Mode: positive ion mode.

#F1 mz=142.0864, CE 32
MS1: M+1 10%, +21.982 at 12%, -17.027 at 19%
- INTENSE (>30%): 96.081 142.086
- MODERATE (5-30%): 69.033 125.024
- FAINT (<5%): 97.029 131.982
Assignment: Composition C7H12NO2+; not identified further. Class: Carboxylic acids and derivatives. tR 1.0 min.
Peak formulas, by exact mass: m/z 69.033 C4H5O+; m/z 96.081 C6H10N+; m/z 97.029 C5H5O2+; m/z 142.086 C7H12NO2+ precursor

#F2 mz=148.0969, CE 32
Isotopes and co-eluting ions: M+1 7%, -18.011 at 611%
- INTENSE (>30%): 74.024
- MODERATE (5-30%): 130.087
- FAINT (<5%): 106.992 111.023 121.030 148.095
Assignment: Composition C6H14NO3+; not identified further. tR 1.0 min.
Peak formulas, by exact mass: m/z 74.024 C2H4NO2+; m/z 130.087 C6H12NO2+

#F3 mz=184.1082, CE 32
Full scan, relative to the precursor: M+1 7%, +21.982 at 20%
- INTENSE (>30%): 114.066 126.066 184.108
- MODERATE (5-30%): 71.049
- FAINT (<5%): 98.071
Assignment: Likely formula C8H13N3O2 ([M+H]+, ion C8H14N3O2+). tR 1.0 min.
Peak formulas, by exact mass: m/z 71.049 C4H7O+; m/z 98.071 C4H8N3+; m/z 114.066 C4H8N3O+; m/z 126.066 C5H8N3O+; m/z 184.108 C8H14N3O2+ precursor

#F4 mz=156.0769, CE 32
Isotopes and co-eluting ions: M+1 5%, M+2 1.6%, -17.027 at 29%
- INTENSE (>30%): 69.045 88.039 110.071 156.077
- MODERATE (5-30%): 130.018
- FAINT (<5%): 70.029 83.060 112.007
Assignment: 3-(1-Pyrazolyl)-alanine, C6H9N3O2, [M+H]+, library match (level 2). SMILES NC(Cn1cccn1)C(=O)O. tR 1.0 min.
Peak formulas, by exact mass: m/z 69.045 C3H5N2+; m/z 70.029 C3H4NO+; m/z 83.060 C4H7N2+ from *Cn1cccn1; m/z 88.039 C3H6NO2+; m/z 110.071 C5H8N3+; m/z 156.077 C6H10N3O2+ precursor

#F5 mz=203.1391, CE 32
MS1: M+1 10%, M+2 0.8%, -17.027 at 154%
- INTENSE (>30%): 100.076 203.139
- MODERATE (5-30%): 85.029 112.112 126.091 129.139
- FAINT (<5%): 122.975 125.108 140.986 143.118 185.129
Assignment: Composition C9H19N2O3+; not identified further. tR 1.0 min.
Chance of each structure for C9H18N2O3 [M+H]+: 0.18 N-Acetylisoputreanine, CC(=O)NCCCNCCCC(=O)O; 0.82 not listed
Peak formulas, by exact mass: m/z 85.029 C4H5O2+; m/z 100.076 C5H10NO+; m/z 112.112 C7H14N+; m/z 125.108 C7H13N2+; m/z 126.091 C7H12NO+; m/z 129.139 C7H17N2+; m/z 185.129 C9H17N2O2+; m/z 203.139 C9H19N2O3+ precursor

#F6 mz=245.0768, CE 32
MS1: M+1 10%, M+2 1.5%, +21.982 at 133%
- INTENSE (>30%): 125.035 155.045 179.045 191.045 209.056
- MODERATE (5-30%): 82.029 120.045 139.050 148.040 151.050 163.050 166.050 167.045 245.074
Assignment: [M+H]+ of Pseudouridine (C9H12N2O6); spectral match. OCC1OC(c2cnc(O)nc2O)C(O)C1O. tR 1.0 min.
Peak formulas, by exact mass: m/z 82.029 C4H4NO+; m/z 120.045 C7H6NO+; m/z 125.035 C5H5N2O2+; m/z 139.050 C6H7N2O2+; m/z 148.040 C8H6NO2+; m/z 151.050 C7H7N2O2+; m/z 155.045 C6H7N2O3+; m/z 163.050 C8H7N2O2+; m/z 166.050 C8H8NO3+; m/z 167.045 C7H7N2O3+; m/z 179.045 C8H7N2O3+; m/z 191.045 C9H7N2O3+; m/z 209.056 C9H9N2O4+; m/z 245.074 C9H13N2O6+ precursor

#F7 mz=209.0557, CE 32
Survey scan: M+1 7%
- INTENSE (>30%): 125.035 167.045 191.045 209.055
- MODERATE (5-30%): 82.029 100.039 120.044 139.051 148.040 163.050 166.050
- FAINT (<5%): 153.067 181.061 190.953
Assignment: Composition C9H9N2O4+; not identified further. tR 1.0 min.
Peak formulas, by exact mass: m/z 82.029 C4H4NO+; m/z 100.039 C4H6NO2+; m/z 120.044 C7H6NO+; m/z 125.035 C5H5N2O2+; m/z 139.051 C6H7N2O2+; m/z 148.040 C8H6NO2+; m/z 153.067 C7H9N2O2+; m/z 163.050 C8H7N2O2+; m/z 166.050 C8H8NO3+; m/z 167.045 C7H7N2O3+; m/z 181.061 C8H9N2O3+; m/z 191.045 C9H7N2O3+; m/z 209.055 C9H9N2O4+ precursor

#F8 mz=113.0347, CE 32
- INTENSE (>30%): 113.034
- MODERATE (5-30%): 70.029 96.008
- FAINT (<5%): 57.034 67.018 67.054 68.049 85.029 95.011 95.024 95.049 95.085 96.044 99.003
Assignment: [M+H]+ of C4H4N2O2. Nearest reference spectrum Uracil, O=c1cc[nH]c(=O)[nH]1; the fit is partial, so an isomer is as likely. tR 1.0 min.
Peak formulas, by exact mass: m/z 70.029 C3H4NO+; m/z 95.024 C4H3N2O+; m/z 96.008 C4H2NO2+; m/z 113.034 C4H5N2O2+ precursor

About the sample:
Organism: Homo sapiens
Acquired on: Thermo Q Exactive HF-X Orbitrap
Study design: Pilot study testing the feasibility of untargeted metabolomics on human seminal plasma from a cohort on environmental effects on sperm and development. Samples are grouped by semen quality and live birth outcome, alongside NIST plasma reference material and pooled QC samples.
Preparation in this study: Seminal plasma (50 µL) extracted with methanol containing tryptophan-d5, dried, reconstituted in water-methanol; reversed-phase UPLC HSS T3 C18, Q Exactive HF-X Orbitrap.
This injection: run type: standard; material: NIST SRM 1950 blood plasma; chromatography: Reversed phase; Acquity UPLC HSS T3 C18 (100 x 2.1mm, 1.8um)
Data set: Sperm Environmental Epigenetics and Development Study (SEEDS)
